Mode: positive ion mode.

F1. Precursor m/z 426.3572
57.0339 12 / 57.0704 16 / 60.0812 132 <C3H10N+> / 69.0702 14 / 71.0859 11
81.0700 14 / 83.0856 17 / 85.0285 999 <C4H5O2+> / 86.0318 19 / 95.0854 16
97.1013 12 / 121.1011 10 / 144.1019 31 / 265.2527 12 / 367.2848 18
426.3576 336 <precursor>
Identity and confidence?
Ion formula C25H48NO4+; adduct and structure open. Likely class: Fatty Acyls. RT 6.8 min.

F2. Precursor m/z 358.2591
55.0183 158 <C3H3O+> / 57.0703 65 <C4H9+> / 71.0858 88 <C5H11+> / 73.0286 66 <C3H5O2+> / 84.0445 214 <C4H6NO+>
100.0393 280 <C4H6NO2+> / 102.0549 680 <C4H8NO2+> / 115.9645 15 / 117.0697 16 / 117.9594 20
126.0550 82 <C6H8NO2+> / 144.0648 16 / 145.1009 13 / 154.0497 190 <C7H8NO3+> / 156.1024 57 <C8H14NO2+>
158.1176 520 <C8H16NO2+> / 172.0603 999 <C7H10NO4+ (loss of C12H26O)> / 173.0639 32 / 214.1802 55 <C12H24NO2+ (loss of C7H12O3)> / 218.1388 164 <C10H20NO4+ (loss of C9H16O)>
228.1231 377 <C11H18NO4+ (loss of C8H18O)> / 229.1274 30 / 246.1337 85 <C11H20NO5+ (loss of C8H16)> / 284.1866 113 <C15H26NO4+ (loss of C4H10O)> / 330.2638 59 <C18H36NO4+ (loss of CO)>
What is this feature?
Ion C19H36NO5+, likely [M+H]+ of C19H35NO5; structure open. RT 6.8 min.

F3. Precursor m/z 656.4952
57.0340 999 <C3H5O+> / 59.0496 208 <C3H7O+> / 65.0681 39 / 99.0803 77 <C6H11O+> / 115.0754 231 <C6H11O2+>
157.1225 255 <C9H17O2+> / 306.0506 52
What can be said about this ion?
Ion C33H70NO11+, likely [M+NH4]+ of C33H66O11; structure open. RT 6.7 min.
Structure candidates for C33H66O11 [M+NH4]+, most likely first: C=CCOCC(C)OCC(C)OCC(C)OCC(C)OCC(C)OCC(C)OCC(C)OCC(C)OCC(C)OCC(C)O (in silico) 0.10; C=CCOC(C)COC(C)COC(C)COC(C)COC(C)COC(C)COC(C)COC(C)COC(C)COC(C)CO (in silico) 0.08; CCC(C)(C)C(=O)OCC(C)OCC(C)OCC(C)OCC(C)OCC(C)OCC(C)OCC(C)OCC(C)OCC(C)O 0.03; C=CCOCCCOCCCOCCCOCCCOCCCOCCCOCCCOCCCOCCCOCC(C)O 0.03; not listed 0.76

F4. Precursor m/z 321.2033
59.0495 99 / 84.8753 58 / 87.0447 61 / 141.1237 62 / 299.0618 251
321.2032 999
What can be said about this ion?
Unassigned. RT 6.8 min.

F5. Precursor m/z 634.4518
57.0704 183 <C4H9+ (*CCCC)> / 59.0831 27 / 71.0859 284 <C5H11+ (*CCCCC)> / 85.1012 211 <C6H13+ (*CCCCCC)> / 87.0442 123 <C4H7O2+>
89.0597 999 <C4H9O2+ (*CCOCCO)> / 104.1067 38 / 121.0647 210 <C8H9O+> / 133.0859 544 <C6H13O3+ (*CCOCCOCCO)> / 147.0804 118 <C10H11O+>
165.0908 64 <C10H13O2+> / 177.1122 146 <C8H17O4+ (*CCOCCOCCOCCO)> / 209.1179 29 <C12H17O3+> / 247.2052 164 <C17H27O+ (*CCOc1ccc(CCCCCCCCC)cc1)> / 255.9809 29
291.2314 302 <C19H31O2+ (*CCOCCOc1ccc(CCCCCCCCC)cc1)> / 295.1584 26 / 311.7487 28 / 334.2694 28 / 427.2035 29
447.3491 38 / 512.8624 32
What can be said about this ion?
Nonoxynol-9, C33H60O10, [M+NH4]+, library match (level 2). SMILES CCCCCCCCCc1ccc(OCCOCCOCCOCCOCCOCCOCCOCCOCCO)cc1 Isomers are not excluded. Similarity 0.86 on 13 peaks. RT 6.8 min.

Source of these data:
Source: Mus musculus
MS platform: Q Exactive
Preparation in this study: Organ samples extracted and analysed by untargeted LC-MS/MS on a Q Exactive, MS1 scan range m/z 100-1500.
Sex: female
Material: blood
Project: ABX 3D Mouse Plates 22-28
Accession: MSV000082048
